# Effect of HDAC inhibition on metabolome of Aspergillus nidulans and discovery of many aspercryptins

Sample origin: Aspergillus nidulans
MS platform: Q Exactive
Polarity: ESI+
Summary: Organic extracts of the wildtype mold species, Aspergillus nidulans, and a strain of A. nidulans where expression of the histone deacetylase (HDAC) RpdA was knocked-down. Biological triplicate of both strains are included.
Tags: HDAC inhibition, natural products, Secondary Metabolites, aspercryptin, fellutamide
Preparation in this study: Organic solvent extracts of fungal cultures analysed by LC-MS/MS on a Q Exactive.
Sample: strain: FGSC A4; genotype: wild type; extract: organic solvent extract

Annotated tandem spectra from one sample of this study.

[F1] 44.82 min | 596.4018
[72.0815,72] C4H10N+
[86.0970,46] C5H12N+
[161.0920,21] C6H13N2O3+
[185.1285,25] C9H17N2O2+
[213.1596,16] C11H21N2O2+
[224.1644,18] C13H22NO2+
[242.1752,14] C13H24NO3+
[295.2383,14] C17H31N2O2+
[297.2423,13] C18H33O3+
[323.2327,100]
[341.2125,12]
[341.2433,64]
[384.2857,11] C20H38N3O4+
[412.2803,15] C21H38N3O5+
[436.3168,34] C24H42N3O4+
[454.3273,42] C24H44N3O5+
[455.3231,13] C23H43N4O5+
[525.3647,15] C27H49N4O6+ loss of C3H5NO
C30H54N5O7+; most likely C30H53N5O7 as [M+H]+. No structure assigned. (p = 1.00)

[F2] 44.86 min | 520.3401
[62.0608,1]
[86.0970,4]
[89.0603,3]
[104.1073,66] C5H14NO+
[133.0860,3]
[167.0554,2]
[184.0733,100] C5H15NO4P+
[185.0766,1]
[258.1100,2]
[299.0616,7]
[300.0619,3]
[309.2428,1]
[337.2735,2]
[353.2682,2]
[385.1280,2]
[425.3044,1]
[502.3290,11] C26H49NO6P+ loss of H2O
[520.3394,18] C26H51NO7P+ (precursor)
Level 3: LPC 18:2 | C26H50NO7P | [M+H]+.

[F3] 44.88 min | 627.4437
[72.0815,42] C4H10N+
[86.0970,37] C5H12N+
[161.0920,18] C6H13N2O3+
[185.1284,24] C9H17N2O2+
[213.1597,19] C11H21N2O2+
[283.2266,98]
[284.2299,27]
[337.2483,100]
[355.2589,78]
[426.2959,30]
[450.3324,57]
[468.3431,85]
[469.3390,24] C24H45N4O5+
[497.3332,35] C25H45N4O6+
[539.3802,68] C28H51N4O6+ loss of C3H8N2O
[565.3958,21] C30H53N4O6+ loss of CH6N2O
[582.4224,35] C30H56N5O6+ loss of CH3NO
[610.4170,25] C31H56N5O7+ loss of NH3
C31H59N6O7+; most likely C31H55N5O7 as [M+NH4]+. No structure assigned. Likely class: Peptidomimetics. (p = 1.00)

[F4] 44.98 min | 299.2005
[57.0707,6] C4H9+
[69.0706,6] C5H9+
[71.0862,7] C5H11+
[81.0704,10] C6H9+
[83.0861,7] C6H11+
[85.1018,6] C6H13+
[95.0860,11] C7H11+
[97.1016,7] C7H13+
[109.1015,10] C8H13+
[111.1171,5] C8H15+
[123.1170,6] C9H15+
[175.1117,7] C12H15O+
[211.0575,5]
[239.1792,6] C18H23+ loss of C2H4O2
[253.1950,8] C19H25+ loss of CH2O2
[263.2005,6]
[281.1898,17] C20H25O+ loss of H2O
[299.2004,100] C20H27O2+ (precursor)
Composition C20H27O2+; not identified further. (p = 1.00)

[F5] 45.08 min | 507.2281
[158.0964,5] C11H12N+
[222.0913,37] C15H12NO+
[247.1441,5] C14H19N2O2+
[274.0496,8]
[295.1441,6] C18H19N2O2+
[330.1122,7] C21H16NO3+
[387.1490,9] C27H19N2O+
[389.1647,10] C27H21N2O+
[405.1595,9] C27H21N2O2+
[415.1442,8]
[433.1546,42] C28H21N2O3+ loss of C4H10O
[443.2114,17] C31H27N2O+ loss of CH2O2 + H2O
[445.2273,22] C31H29N2O+ loss of CH2O3
[461.2218,8]
[471.2067,36] C32H27N2O2+ loss of 2 H2O
[489.2171,100] C32H29N2O3+ loss of H2O
[490.2205,7]
[507.2279,34] C32H31N2O4+ (precursor)
C32H31N2O4+; most likely C32H30N2O4 as [M+H]+. No structure assigned. (p = 0.82)

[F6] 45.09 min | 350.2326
[74.0971,7]
[109.1015,13] C8H13+
[123.1170,7] C9H15+
[135.0805,6] C9H11O+
[137.0961,9] C9H13O+
[163.0753,7] C10H11O2+
[181.0859,25] C10H13O3+
[219.1379,8] C14H19O2+
[245.1171,11]
[255.1742,15] C18H23O+ loss of C2H9NO3
[269.1898,16] C19H25O+ loss of CH7NO3
[273.1847,24] C18H25O2+ loss of C2H7NO2
[286.1098,6]
[287.2003,19] C19H27O2+ loss of CH5NO2
[297.1848,28] C20H25O2+ loss of 2 H2O + NH3
[315.1953,81] C20H27O3+ loss of H2O + NH3
[333.2057,100] C20H29O4+ loss of NH3
[333.2384,11]
Composition C20H32NO4+; not identified further. (p = 1.00)

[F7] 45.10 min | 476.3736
[95.0860,6] C7H11+
[113.0964,10] C7H13O+
[131.0856,19] C10H11+
[133.1013,5] C10H13+
[147.1168,25] C11H15+
[149.1325,28] C11H17+
[161.1324,9] C12H17+
[163.1481,11] C12H19+
[165.1274,100] C11H17O+
[173.1325,12] C13H17+
[191.1430,23] C13H19O+
[231.1743,13] C16H23O+
[245.1899,7] C17H25O+
[257.1898,9] C18H25O+
[281.1899,6]
[299.2003,7]
[405.3151,16] C29H41O+ loss of H9NO3
[423.3254,8] C29H43O2+ loss of 2 H2O + NH3
Composition C29H50NO4+; not identified further. (p = 0.99)

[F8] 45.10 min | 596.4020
[72.0815,69] C4H10N+
[86.0970,43] C5H12N+
[161.0921,21] C6H13N2O3+
[185.1285,28] C9H17N2O2+
[213.1596,15] C11H21N2O2+
[224.1644,16] C13H22NO2+
[242.1748,13]
[295.2385,14] C17H31N2O2+
[297.2424,55] C18H33O3+
[323.2328,100]
[323.2572,10]
[341.2434,59]
[384.2852,12]
[412.2803,15] C21H38N3O5+
[436.3168,33] C24H42N3O4+
[454.3274,42] C24H44N3O5+
[455.3232,11] C23H43N4O5+
[525.3646,17] C27H49N4O6+ loss of C3H5NO
C30H54N5O7+; most likely C30H53N5O7 as [M+H]+. No structure assigned. Likely class: Peptidomimetics. (p = 0.99)

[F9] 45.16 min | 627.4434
[72.0815,26] C4H10N+
[86.0970,27] C5H12N+
[89.0603,23]
[133.0860,20]
[185.1284,13] C9H17N2O2+
[283.2266,100]
[284.2301,29]
[327.2528,50]
[328.2561,14]
[337.2484,75]
[355.2588,38]
[450.3324,45]
[468.3433,45]
[497.3334,18] C25H45N4O6+
[521.3702,14] C28H49N4O5+
[539.3804,33] C28H51N4O6+ loss of C3H8N2O
[582.4226,20] C30H56N5O6+ loss of CH3NO
[610.4174,14] C31H56N5O7+ loss of NH3
C31H59N6O7+; most likely C31H55N5O7 as [M+NH4]+. No structure assigned. Likely class: Peptidomimetics. (p = 0.98)

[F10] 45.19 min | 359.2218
[163.0753,11] C10H11O2+
[187.1117,61] C13H15O+
[209.1325,22] C16H17+
[211.1480,10] C16H19+
[213.1639,10] C16H21+
[239.1793,28] C18H23+
[267.1742,31] C19H23O+ loss of C3H8O3
[269.1898,10] C19H25O+ loss of C3H6O3
[271.1691,11] C18H23O2+ loss of C4H8O2
[285.1848,15] C19H25O2+ loss of C3H6O2
[299.2004,100] C20H27O2+ loss of C2H4O2
[300.2061,11]
[309.1850,11] C21H25O2+ loss of CH6O2
[313.2160,12] C21H29O2+ loss of CH2O2
[315.2318,10] C21H31O2+ loss of CO2
[327.1953,12] C21H27O3+ loss of CH4O
[341.2111,18] C22H29O3+ loss of H2O
[359.2213,69] C22H31O4+ (precursor)
Composition C22H31O4+; not identified further. (p = 1.00)

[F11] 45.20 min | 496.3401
[60.0816,1]
[86.0970,4] C5H12N+
[89.0603,2]
[104.1073,83] C5H14NO+
[133.0861,1]
[184.0734,100] C5H15NO4P+
[185.0768,1]
[258.1099,2]
[284.2297,2]
[285.1846,2]
[313.2736,3]
[419.2557,1]
[478.3293,14] C24H49NO6P+ loss of H2O
[479.3320,1]
[496.3398,26] C24H51NO7P+ (precursor)
Fragments are those of a lysophosphatidylcholine. Mass fits LPC 16:0, C24H50NO7P, as [M+H]+.

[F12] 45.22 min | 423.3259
[93.0703,15] C7H9+
[107.0859,16] C8H11+
[121.1014,8] C9H13+
[133.1012,9] C10H13+
[135.0804,8] C9H11O+
[147.1168,41] C11H15+
[149.1324,100] C11H17+
[161.1324,20] C12H17+
[163.1481,30] C12H19+
[173.1325,17] C13H17+
[191.1429,45] C13H19O+
[231.1742,32] C16H23O+
[255.1741,10] C18H23O+
[257.1897,13]
[281.1898,9] C20H25O+
[287.2002,9]
[405.3149,21] C29H41O+ loss of H2O
[423.3255,10] C29H43O2+ (precursor)
Composition C29H43O2+; not identified further. (p = 0.99)

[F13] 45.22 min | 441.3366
[113.0964,7] C7H13O+
[131.0856,11] C10H11+
[147.1168,27] C11H15+
[149.1325,13] C11H17+
[161.1324,20] C12H17+
[163.1481,9] C12H19+
[165.1274,100] C11H17O+
[173.1325,11] C13H17+
[191.1430,17] C13H19O+
[231.1743,13] C16H23O+
[245.1900,9] C17H25O+
[257.1898,10] C18H25O+
[271.2055,7] C19H27O+
[281.1899,8] C20H25O+
[299.2004,8] C20H27O2+
[405.3150,24] C29H41O+ loss of 2 H2O
[423.1801,8]
[423.3256,10] C29H43O2+ loss of H2O
Composition C29H45O3+; not identified further. (p = 0.99)

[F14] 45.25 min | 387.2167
[106.0865,8]
[209.1324,10] C16H17+
[223.1480,7] C17H19+
[239.1429,15] C17H19O+
[239.1792,24] C18H23+
[249.1635,36] C19H21+
[267.1741,100] C19H23O+
[281.1897,9]
[291.1742,8] C21H23O+ loss of C2H8O4
[295.1690,43] C20H23O2+ loss of C3H8O3
[299.2003,24] C20H27O2+ loss of C3H4O3
[309.1846,40] C21H25O2+ loss of C2H6O3
[327.1952,27] C21H27O3+ loss of C2H4O2
[337.1794,17]
[341.2108,13] C22H29O3+ loss of CH2O2
[347.0524,11]
[355.1901,8] C22H27O4+ loss of CH4O
[369.2057,11] C23H29O4+ loss of H2O
Composition C23H31O5+; not identified further. (p = 1.00)

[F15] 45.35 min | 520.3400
[59.0612,2]
[62.0608,1]
[86.0970,4] C5H12N+
[89.0603,4]
[91.0578,2]
[104.1073,73] C5H14NO+
[133.0859,4]
[167.0553,4]
[184.0733,100] C5H15NO4P+
[258.1100,2]
[299.0614,10]
[300.0620,3]
[309.2423,4]
[337.2733,2]
[344.9767,2]
[353.2680,2]
[502.3287,12] C26H49NO6P+ loss of H2O
[520.3394,21] C26H51NO7P+ (precursor)
Fragments are those of a lysophosphatidylcholine. Mass fits LPC 18:2, C26H50NO7P, as [M+H]+.

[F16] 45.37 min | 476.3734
[113.0963,11] C7H13O+
[131.0855,20] C10H11+
[133.1012,7] C10H13+
[147.1167,25] C11H15+
[149.1324,27] C11H17+
[161.1324,10] C12H17+
[163.1480,13] C12H19+
[165.1273,100] C11H17O+
[171.0139,14]
[173.1325,12] C13H17+
[191.1429,24] C13H19O+
[231.1742,15] C16H23O+
[239.1129,8]
[257.1896,8]
[281.1896,7]
[299.2002,8]
[405.3150,16] C29H41O+ loss of H9NO3
[423.3258,9] C29H43O2+ loss of 2 H2O + NH3
C29H50NO4+; most likely C29H46O4 as [M+NH4]+. No structure assigned. (p = 0.97)

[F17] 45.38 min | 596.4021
[72.0815,67] C4H10N+
[86.0970,41] C5H12N+
[89.0602,12]
[133.0860,12]
[161.0920,19] C6H13N2O3+
[185.1284,24] C9H17N2O2+
[213.1596,14] C11H21N2O2+
[224.1643,17] C13H22NO2+
[242.1748,12]
[295.2384,14] C17H31N2O2+
[297.2422,100]
[323.2327,93]
[341.2434,61]
[384.2853,12] C20H38N3O4+
[412.2805,14] C21H38N3O5+
[436.3167,32] C24H42N3O4+
[454.3272,41] C24H44N3O5+
[525.3642,16] C27H49N4O6+ loss of C3H5NO
C30H54N5O7+; most likely C30H53N5O7 as [M+H]+. No structure assigned. (p = 0.98)

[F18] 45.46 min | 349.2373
[57.0707,14] C4H9+
[69.0706,100] C5H9+
[83.0861,43] C6H11+
[125.0963,12] C8H13O+
[125.1326,47] C9H17+
[161.0961,26] C11H13O+
[179.1067,56] C11H15O2+
[189.0910,53] C12H13O2+
[207.1016,42] C12H15O3+
[215.1430,68] C15H19O+
[233.1535,15] C15H21O2+
[243.1379,29]
[261.1484,17] C16H21O3+ loss of C5H12O
[285.2211,12] C20H29O+ loss of CH2O2 + H2O
[303.2317,32] C20H31O2+ loss of CH2O2
[315.1954,16] C20H27O3+ loss of CH6O
[333.2058,17] C20H29O4+ loss of CH4
[349.2350,13] C21H33O4+ (precursor)
Composition C21H33O4+; not identified further. (p = 1.00)

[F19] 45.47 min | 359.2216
[163.0753,17] C10H11O2+
[173.1325,12] C13H17+
[187.1117,100] C13H15O+
[209.1324,22] C16H17+
[211.1479,12] C16H19+
[213.1638,11] C16H21+
[239.1793,29] C18H23+
[267.1742,32] C19H23O+ loss of C3H8O3
[269.1898,16] C19H25O+ loss of C3H6O3
[271.1693,11] C18H23O2+ loss of C4H8O2
[285.1844,16]
[299.2004,99] C20H27O2+ loss of C2H4O2
[309.1850,12] C21H25O2+ loss of CH6O2
[313.2160,15] C21H29O2+ loss of CH2O2
[315.2318,12] C21H31O2+ loss of CO2
[327.1955,12] C21H27O3+ loss of CH4O
[341.2108,21] C22H29O3+ loss of H2O
[359.2212,78] C22H31O4+ (precursor)
Composition C22H31O4+; not identified further. (p = 1.00)

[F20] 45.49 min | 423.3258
[93.0703,15] C7H9+
[107.0858,14] C8H11+
[121.1013,9] C9H13+
[133.1012,11] C10H13+
[135.0805,9] C9H11O+
[147.1167,44] C11H15+
[149.1324,100] C11H17+
[161.1324,21] C12H17+
[163.1480,31] C12H19+
[173.1324,17] C13H17+
[191.1429,45] C13H19O+
[231.1742,33] C16H23O+
[255.1741,9] C18H23O+
[257.1897,14]
[281.1897,10] C20H25O+
[287.2003,10] C19H27O2+
[405.3149,19] C29H41O+ loss of H2O
[423.3253,13] C29H43O2+ (precursor)
Composition C29H43O2+; not identified further. (p = 0.99)
